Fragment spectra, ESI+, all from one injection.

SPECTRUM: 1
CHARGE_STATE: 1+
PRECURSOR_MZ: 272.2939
57.0696   999 [C4H9+]
71.0853   503 [C5H11+]
43.0534   446 [C3H7+]
85.1004   198 [C6H13+ (C11H25NO lost)]
272.2947   165 [precursor]
83.0848   42 [C6H11+ (C11H27NO lost)]
Interpretation: The ion is C17H38NO+. Estimated probability 1.00. Retention 5.9 min.

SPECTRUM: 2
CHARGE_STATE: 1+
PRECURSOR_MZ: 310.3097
310.3107   999 [precursor]
86.0596   455 [C4H8NO+]
57.0697   292 [C4H9+]
71.0858   147 [C5H11+]
43.0535   107 [C3H7+]
85.1007   97 [C6H13+]
69.0556   46
55.0542   42 [C4H7+]
68.0486   36 [C4H6N+]
44.0491   29 [C2H6N+]
58.0641   22 [C3H8N+]
Interpretation: The ion is C20H40NO+. Estimated probability 0.99. Retention 6.4 min.

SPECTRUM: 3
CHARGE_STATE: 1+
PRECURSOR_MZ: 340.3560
43.0533   999 [C3H7+]
88.0750   837 [C4H10NO+]
57.0695   380 [C4H9+]
71.0485   175 [C4H7O+]
41.0384   107 [C3H5+]
71.0848   76 [C5H11+]
70.0642   69 [C4H8N+]
55.0537   56 [C4H7+]
44.0490   44 [C2H6N+]
Interpretation: C22H46NO+; most likely C22H45NO as [M+H]+. No structure assigned. Estimated probability 0.99. Retention 6.8 min.
Candidates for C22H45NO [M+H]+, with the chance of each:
  N-octadecylbutanamide, CCCCCCCCCCCCCCCCCCNC(=O)CCC (0.18)
  4-octadecylmorpholine, CCCCCCCCCCCCCCCCCCN1CCOCC1 (0.04)
  none of these (0.78)

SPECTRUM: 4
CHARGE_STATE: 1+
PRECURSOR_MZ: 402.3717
150.0911   999 [C9H12NO+]
57.0695   526 [C4H9+]
43.0533   456 [C3H7+]
105.0695   254 [C8H9+]
132.0800   179 [C9H10N+]
133.0885   136
71.0852   130 [C5H11+]
41.0382   68 [C3H5+]
107.0856   67 [C8H11+]
119.0850   63 [C9H11+]
117.0566   45
Interpretation: Tentative composition C27H48NO+. Estimated probability 0.87. Retention 7.1 min.

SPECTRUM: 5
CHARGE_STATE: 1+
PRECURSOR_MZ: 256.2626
46.0281   999 [CH4NO+]
55.0535   284 [C4H7+]
57.0694   202 [C4H9+ (C12H25NO lost)]
69.0694   197 [C5H9+ (C11H25NO lost)]
84.0799   177 [C5H10N+ (C11H24O lost)]
256.2630   164 [precursor]
70.0641   164 [C4H8N+ (C12H26O lost)]
83.0846   108 [C6H11+ (C10H23NO lost)]
43.0532   84 [C3H7+]
97.1008   61 [C7H13+ (C9H21NO lost)]
67.0536   49 [C5H7+ (C11H27NO lost)]
56.0481   43
71.0848   40 [C5H11+ (C11H23NO lost)]
Interpretation: C16H34NO+; most likely C16H33NO as [M+H]+. No structure assigned. Estimated probability 0.95. Retention 6.5 min.
Candidates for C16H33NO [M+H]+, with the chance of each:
  N-hexadecylidenehydroxylamine, CCCCCCCCCCCCCCCC=NO (0.06)
  N-pentadecylmethanimine oxide, C=[N+]([O-])CCCCCCCCCCCCCCC (0.05)
  none of these (0.89)

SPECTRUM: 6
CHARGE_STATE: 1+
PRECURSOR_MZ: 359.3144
57.0693   999 [C4H9+]
71.0850   701 [C5H11+]
95.0850   426 [C7H11+]
85.1004   310 [C6H13+]
83.0847   210 [C6H11+]
109.1010   192 [C8H13+]
81.0689   191 [C6H9+]
341.3048   169 [C21H41O3+ (H2O lost)]
97.1007   158 [C7H13+]
69.0694   151 [C5H9+]
43.0530   130
67.0536   127 [C5H7+]
57.0329   78 [C3H5O+]
111.1165   61 [C8H15+]
285.2785   55 [C18H37O2+ (C3H6O2 lost)]
123.1161   45 [C9H15+]
Interpretation: C21H43O4+; most likely C21H42O4 as [M+H]+. No structure assigned. Class: Glycerolipids. Estimated probability 0.97. Retention 6.4 min.

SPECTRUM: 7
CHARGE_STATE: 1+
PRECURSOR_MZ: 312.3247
312.3255   999 [precursor]
46.0283   972 [CH4NO+]
57.0697   385 [C4H9+]
84.0800   367 [C5H10N+]
71.0854   284 [C5H11+]
60.0444   144 [C2H6NO+]
43.0531   135 [C3H7+]
95.0854   133 [C7H11+]
97.1004   125 [C7H13+]
55.0537   117 [C4H7+]
44.0483   111 [C2H6N+]
85.0999   97 [C6H13+]
294.3154   86 [C20H40N+ (H2O lost)]
53.0385   86 [C4H5+]
98.0963   74 [C6H12N+]
269.2989   67
69.0698   62 [C5H9+]
161.0959   62
130.1552   56
Interpretation: Tentative composition C20H42NO+. Estimated probability 0.87. Retention 7.0 min.

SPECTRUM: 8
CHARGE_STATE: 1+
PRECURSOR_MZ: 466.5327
466.5347   999 [precursor]
57.0693   968 [C4H9+]
43.0531   600 [C3H7+]
71.0850   326 [C5H11+]
85.1001   164 [C6H13+]
242.2840   56 [C16H36N+]
41.0376   53 [C3H5+]
Interpretation: The ion is C32H68N+. Class: Organonitrogen compounds. Estimated probability 1.00. Retention 7.3 min.

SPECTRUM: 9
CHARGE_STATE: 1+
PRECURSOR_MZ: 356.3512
356.3524   999 [precursor]
296.3301   677 [C20H42N+ (C2H4O2 lost)]
310.3466   585 [C21H44N+ (CH2O2 lost)]
338.3412   555 [C22H44NO+ (H2O lost)]
60.0441   334 [C2H6NO+]
114.0915   269 [C6H12NO+]
298.3099   215 [C19H40NO+ (C3H6O lost)]
58.0643   213 [C3H8N+]
57.0694   174 [C4H9+]
280.2983   132 [C19H38N+ (C3H8O2 lost)]
72.0805   112 [C4H10N+]
44.0491   105 [C2H6N+]
294.3144   98 [C20H40N+ (C2H6O2 lost)]
85.1011   81 [C6H13+]
46.0282   72 [CH4NO+]
266.2837   68 [C18H36N+ (C4H10O2 lost)]
71.0849   67 [C5H11+]
99.1149   62
86.0591   37 [C4H8NO+]
311.3526   35
268.3009   30 [C18H38N+ (C4H8O2 lost)]
338.3000   28
Interpretation: C22H46NO2+; most likely C22H45NO2 as [M+H]+. No structure assigned. Estimated probability 0.92. Retention 6.6 min.

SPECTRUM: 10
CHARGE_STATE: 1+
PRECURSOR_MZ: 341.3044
57.0694   999 [C4H9+]
71.0849   545 [C5H11+]
341.3053   488 [precursor]
85.1003   334 [C6H13+]
57.0328   288 [C3H5O+]
95.0850   243 [C7H11+]
43.0531   237 [C3H7+]
81.0688   170 [C6H9+]
83.0846   137 [C6H11+]
69.0694   132 [C5H9+]
109.1007   106 [C8H13+]
97.1007   93 [C7H13+]
67.0536   65 [C5H7+]
285.2795   61 [C18H37O2+ (C3H4O lost)]
55.0535   57 [C4H7+]
123.1162   52 [C9H15+]
103.0750   47 [C5H11O2+]
Interpretation: The ion is C21H41O3+. Class: Glycerolipids. Estimated probability 1.00. Retention 6.4 min.

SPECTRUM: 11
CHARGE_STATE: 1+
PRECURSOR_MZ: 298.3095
298.3099   999 [precursor]
46.0281   828 [CH4NO+]
57.0695   491 [C4H9+]
71.0852   227 [C5H11+]
43.0532   169 [C3H7+]
85.1003   145 [C6H13+]
Interpretation: The ion is C19H40NO+. Estimated probability 1.00. Retention 6.6 min.

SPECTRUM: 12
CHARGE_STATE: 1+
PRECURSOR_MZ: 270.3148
57.0697   999 [C4H9+]
71.0853   389 [C5H11+ (C13H29N lost)]
43.0535   353 [C3H7+]
270.3156   219 [precursor]
85.1006   211 [C6H13+ (C12H27N lost)]
Interpretation: The ion is C18H40N+. Class: Organonitrogen compounds. Estimated probability 1.00. Retention 6.2 min.

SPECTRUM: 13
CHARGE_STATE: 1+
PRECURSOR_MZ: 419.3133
71.0852   999 [C5H11+]
85.1003   648 [C6H13+]
149.0223   602 [C8H5O3+]
127.1466   204
57.0694   168 [C4H9+]
167.0319   50
240.2682   43
Interpretation: [M+H]+, C26H42O4, CC(CCOC(=O)c1ccccc1C(=O)OCCC(C)CC(C)(C)C)CC(C)(C)C, Bis(3,5,5-trimethylhexyl) phthalate [level 2] The isomer Diisononyl phthalate (CC(C)CCCCCCOC(=O)c1ccccc1C(=O)OCCCCCCC(C)C) fits about as well. Retention 7.1 min.

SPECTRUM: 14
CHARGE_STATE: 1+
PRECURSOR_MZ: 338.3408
338.3414   999 [precursor]
86.0592   379 [C4H8NO+]
57.0693   244 [C4H9+]
71.0845   94 [C5H11+]
43.0530   90
85.0999   54
44.0482   49
69.0569   28
83.0847   27 [C6H11+]
68.0481   23
69.0694   22 [C5H9+]
298.3091   19 [C19H40NO+ (C3H4 lost)]
97.1010   19 [C7H13+]
55.0534   18 [C4H7+]
43.0167   18 [C2H3O+]
41.0373   16
Interpretation: The ion is C22H44NO+. Estimated probability 0.99. Retention 6.7 min.

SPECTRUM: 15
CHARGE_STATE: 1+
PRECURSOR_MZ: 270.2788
46.0281   999 [CH4NO+]
57.0695   329 [C4H9+]
270.2790   313 [precursor]
83.0846   200 [C6H11+ (C11H25NO lost)]
70.0642   197 [C4H8N+]
43.0531   196 [C3H7+]
69.0695   193 [C5H9+]
55.0537   178 [C4H7+]
84.0798   175 [C5H10N+ (C12H26O lost)]
71.0855   123 [C5H11+ (C12H25NO lost)]
97.1008   58 [C7H13+ (C10H23NO lost)]
95.0849   50 [C7H11+ (C10H25NO lost)]
56.0486   44 [C3H6N+]
Interpretation: C17H36NO+; most likely C17H35NO as [M+H]+. No structure assigned. Estimated probability 0.95. Retention 6.6 min.

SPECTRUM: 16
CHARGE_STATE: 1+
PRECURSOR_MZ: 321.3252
97.0754   999 [C5H9N2+]
209.2017   419 [C13H25N2+ (C8H16 lost)]
57.0696   160 [C4H9+]
321.3264   151 [precursor]
43.0536   151 [C3H7+]
56.0485   41 [C3H6N+]
Interpretation: C21H41N2+; most likely C21H41N2 as [M]+. No structure assigned. Class: Azoles. Estimated probability 0.92. Retention 6.1 min.
Candidates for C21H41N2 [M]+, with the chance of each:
  2-ethyl-1,3-dioctylimidazol-1-ium, CCCCCCCCn1cc[n+](CCCCCCCC)c1CC (0.17)
  none of these (0.83)

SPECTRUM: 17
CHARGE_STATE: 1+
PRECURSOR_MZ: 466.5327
57.0693   999 [C4H9+]
466.5346   969 [precursor]
43.0531   548 [C3H7+]
71.0850   385 [C5H11+]
85.1001   173 [C6H13+]
242.2835   72 [C16H36N+]
41.0378   67 [C3H5+]
Interpretation: The ion is C32H68N+. Class: Organonitrogen compounds. Estimated probability 1.00. Retention 6.9 min.

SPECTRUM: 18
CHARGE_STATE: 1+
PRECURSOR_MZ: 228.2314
46.0283   999 [CH4NO+ (C13H26 lost)]
55.0538   475 [C4H7+ (C10H23NO lost)]
69.0696   245 [C5H9+ (C9H21NO lost)]
83.0846   174 [C6H11+ (C8H19NO lost)]
57.0697   157 [C4H9+ (C10H21NO lost)]
70.0644   150 [C4H8N+ (C10H22O lost)]
84.0801   123 [C5H10N+ (C9H20O lost)]
43.0534   120 [C3H7+ (C11H23NO lost)]
228.2321   108 [precursor]
97.1010   69 [C7H13+ (C7H17NO lost)]
41.0384   50 [C3H5+ (C11H25NO lost)]
Interpretation: C14H30NO+; most likely C14H29NO as [M+H]+. No structure assigned. Estimated probability 0.95. Retention 6.2 min.
Candidates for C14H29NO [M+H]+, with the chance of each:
  N-tetradecylidenehydroxylamine, CCCCCCCCCCCCCC=NO (0.18)
  N-tridecylmethanimine oxide, C=[N+]([O-])CCCCCCCCCCCCC (0.04)
  none of these (0.78)

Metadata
Species: Phaeobacter piscinae
Acquired on: 6540 Q-TOF LC/MS
Genome: PRJNA266107
Time: 72 h
Genotype: wild type
Strain: S26
Data set: Phaeobacter and mutant time series 17 and 72 hours
Keywords: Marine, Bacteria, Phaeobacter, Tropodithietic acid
